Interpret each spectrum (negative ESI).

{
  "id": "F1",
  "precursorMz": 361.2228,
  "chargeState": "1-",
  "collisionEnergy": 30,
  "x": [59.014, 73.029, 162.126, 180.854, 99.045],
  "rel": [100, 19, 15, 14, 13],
  "assignment": ["C2H3O2-", "C3H5O2-", "", "", "C5H7O2-"]
}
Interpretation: Composition C18H33O7-; not identified further. Eluted at 574 s.

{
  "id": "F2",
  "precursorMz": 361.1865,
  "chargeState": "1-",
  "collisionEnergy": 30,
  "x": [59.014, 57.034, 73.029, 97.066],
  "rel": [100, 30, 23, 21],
  "assignment": ["C2H3O2-", "C3H5O-", "C3H5O2-", "C6H9O-"]
}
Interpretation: Composition C17H29O8-; not identified further. Eluted at 575 s.

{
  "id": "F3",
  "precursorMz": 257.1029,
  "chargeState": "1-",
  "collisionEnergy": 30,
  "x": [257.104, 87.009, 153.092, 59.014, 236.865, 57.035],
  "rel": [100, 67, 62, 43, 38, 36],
  "assignment": ["C12H17O6- (precursor)", "C3H3O3-", "C9H13O2-", "C2H3O2-", "", "C3H5O-"]
}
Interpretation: Composition C12H17O6-; not identified further. Eluted at 574 s.

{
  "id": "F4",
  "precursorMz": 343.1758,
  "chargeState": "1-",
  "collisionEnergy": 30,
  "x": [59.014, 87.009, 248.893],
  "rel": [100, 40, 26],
  "assignment": ["C2H3O2-", "C3H3O3-", ""]
}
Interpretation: Composition C17H27O7-; not identified further. Eluted at 575 s.

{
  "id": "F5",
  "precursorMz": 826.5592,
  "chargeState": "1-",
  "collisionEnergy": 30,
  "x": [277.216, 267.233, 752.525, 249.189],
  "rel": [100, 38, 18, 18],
  "assignment": ["C18H29O2-", "C17H31O2-", "C42H75NO8P- loss of C3H6O2", ""]
}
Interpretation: Composition C45H81NO10P-; not identified further. Class: Glycerophospholipids. Eluted at 574 s.

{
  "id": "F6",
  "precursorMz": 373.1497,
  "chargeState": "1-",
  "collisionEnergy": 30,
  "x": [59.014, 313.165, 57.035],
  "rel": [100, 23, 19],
  "assignment": ["C2H3O2-", "", "C3H5O-"]
}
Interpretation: Composition C17H25O9-; not identified further. Eluted at 574 s.

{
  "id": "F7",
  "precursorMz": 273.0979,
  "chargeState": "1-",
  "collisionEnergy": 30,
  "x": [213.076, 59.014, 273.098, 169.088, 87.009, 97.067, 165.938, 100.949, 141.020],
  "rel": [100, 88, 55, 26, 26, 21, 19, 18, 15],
  "assignment": ["C10H13O5- loss of C2H4O2", "C2H3O2-", "C12H17O7- (precursor)", "C9H13O3-", "C3H3O3-", "", "", "", "C6H5O4-"]
}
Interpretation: Composition C12H17O7-; not identified further. Eluted at 574 s.

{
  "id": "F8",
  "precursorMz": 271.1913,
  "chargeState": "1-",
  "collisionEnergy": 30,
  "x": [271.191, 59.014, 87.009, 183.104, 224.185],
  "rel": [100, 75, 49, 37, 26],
  "assignment": ["C15H27O4- (precursor)", "C2H3O2-", "C3H3O3-", "", ""]
}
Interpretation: Composition C15H27O4-; not identified further. Eluted at 575 s.

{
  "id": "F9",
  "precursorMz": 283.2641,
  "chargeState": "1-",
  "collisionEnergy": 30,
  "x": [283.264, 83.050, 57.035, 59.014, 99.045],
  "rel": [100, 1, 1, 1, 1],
  "assignment": ["C18H35O2- (precursor)", "C5H7O-", "C3H5O-", "C2H3O2-", "C5H7O2-"]
}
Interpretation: Composition C18H35O2-; not identified further. Possibly formed in the source. Eluted at 576 s.

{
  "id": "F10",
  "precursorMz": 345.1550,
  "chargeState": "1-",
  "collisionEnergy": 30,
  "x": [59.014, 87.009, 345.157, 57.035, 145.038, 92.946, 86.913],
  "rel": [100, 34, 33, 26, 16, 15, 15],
  "assignment": ["C2H3O2-", "C3H3O3-", "C16H25O8- (precursor)", "C3H5O-", "", "", ""]
}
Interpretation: Composition C16H25O8-; not identified further. Eluted at 573 s.

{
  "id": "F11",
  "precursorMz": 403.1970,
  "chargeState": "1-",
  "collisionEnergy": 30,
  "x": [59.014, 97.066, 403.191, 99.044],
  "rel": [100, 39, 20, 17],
  "assignment": ["C2H3O2-", "C6H9O-", "", "C5H7O2-"]
}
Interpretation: Composition C19H31O9-; not identified further. Eluted at 575 s.

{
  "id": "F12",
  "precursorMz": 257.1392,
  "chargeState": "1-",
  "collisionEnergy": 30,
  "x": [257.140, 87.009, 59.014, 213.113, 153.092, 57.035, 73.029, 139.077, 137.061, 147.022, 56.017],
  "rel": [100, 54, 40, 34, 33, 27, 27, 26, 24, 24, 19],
  "assignment": ["C13H21O5- (precursor)", "C3H3O3-", "C2H3O2-", "C11H17O4- loss of C2H4O", "C9H13O2-", "C3H5O-", "C3H5O2-", "C8H11O2-", "C8H9O2-", "", ""]
}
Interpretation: Composition C13H21O5-; not identified further. Eluted at 576 s.

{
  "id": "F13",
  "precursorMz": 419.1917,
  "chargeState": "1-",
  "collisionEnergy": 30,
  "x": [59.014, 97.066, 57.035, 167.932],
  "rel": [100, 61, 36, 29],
  "assignment": ["C2H3O2-", "C6H9O-", "C3H5O-", ""]
}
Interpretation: Composition C19H31O10-; not identified further. Eluted at 573 s.

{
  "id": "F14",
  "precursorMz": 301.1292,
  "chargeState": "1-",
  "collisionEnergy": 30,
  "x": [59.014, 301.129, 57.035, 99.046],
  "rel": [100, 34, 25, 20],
  "assignment": ["C2H3O2-", "C14H21O7- (precursor)", "C3H5O-", "C5H7O2-"]
}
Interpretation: Composition C14H21O7-; not identified further. Eluted at 574 s.

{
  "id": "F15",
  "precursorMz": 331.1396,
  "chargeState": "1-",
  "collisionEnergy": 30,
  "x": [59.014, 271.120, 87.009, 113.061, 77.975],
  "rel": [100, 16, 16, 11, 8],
  "assignment": ["C2H3O2-", "", "C3H3O3-", "C6H9O2-", ""]
}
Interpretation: Composition C15H23O8-; not identified further. Eluted at 573 s.

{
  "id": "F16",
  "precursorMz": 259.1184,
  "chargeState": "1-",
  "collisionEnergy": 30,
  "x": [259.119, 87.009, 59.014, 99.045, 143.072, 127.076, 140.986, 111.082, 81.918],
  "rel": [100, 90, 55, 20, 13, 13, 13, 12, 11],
  "assignment": ["C12H19O6- (precursor)", "C3H3O3-", "C2H3O2-", "C5H7O2-", "C7H11O3-", "C7H11O2-", "", "C7H11O-", ""]
}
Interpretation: Composition C12H19O6-; not identified further. Eluted at 576 s.

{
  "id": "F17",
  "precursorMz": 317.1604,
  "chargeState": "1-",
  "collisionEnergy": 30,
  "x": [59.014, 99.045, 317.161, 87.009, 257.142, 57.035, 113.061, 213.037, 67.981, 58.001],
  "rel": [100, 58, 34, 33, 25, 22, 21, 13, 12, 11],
  "assignment": ["C2H3O2-", "C5H7O2-", "C15H25O7- (precursor)", "C3H3O3-", "", "C3H5O-", "C6H9O2-", "", "", ""]
}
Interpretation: Composition C15H25O7-; not identified further. Eluted at 574 s.

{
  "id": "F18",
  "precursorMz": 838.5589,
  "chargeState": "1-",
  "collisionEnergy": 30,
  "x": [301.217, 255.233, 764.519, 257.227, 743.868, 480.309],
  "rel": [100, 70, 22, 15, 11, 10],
  "assignment": ["C20H29O2-", "C16H31O2-", "", "C19H29-", "", "C23H47NO7P-"]
}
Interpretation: Composition C46H81NO10P-; not identified further. Class: Glycerophospholipids. Eluted at 574 s.

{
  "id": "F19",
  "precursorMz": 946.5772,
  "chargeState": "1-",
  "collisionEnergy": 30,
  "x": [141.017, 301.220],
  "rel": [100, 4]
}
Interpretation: No confident match or formula. Eluted at 576 s.

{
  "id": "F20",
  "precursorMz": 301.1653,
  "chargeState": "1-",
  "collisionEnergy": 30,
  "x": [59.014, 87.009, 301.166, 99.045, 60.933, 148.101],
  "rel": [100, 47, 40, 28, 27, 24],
  "assignment": ["C2H3O2-", "C3H3O3-", "C15H25O6- (precursor)", "C5H7O2-", "", ""]
}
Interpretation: Composition C15H25O6-; not identified further. Eluted at 573 s.

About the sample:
Organism: Caenorhabditis elegans
MS platform: Thermo Orbitrap ID-X Tribrid
Preparation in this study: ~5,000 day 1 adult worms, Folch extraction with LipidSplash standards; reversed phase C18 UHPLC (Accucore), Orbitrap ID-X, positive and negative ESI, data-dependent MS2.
Genotype: osm-8(dr170) mutant
Material: whole worms (day 1 adults)
Time: day 1 adult
Medium: NGM plates with OP50, 51 mM NaCl
Method: negative mode lipidomics, C18
Study: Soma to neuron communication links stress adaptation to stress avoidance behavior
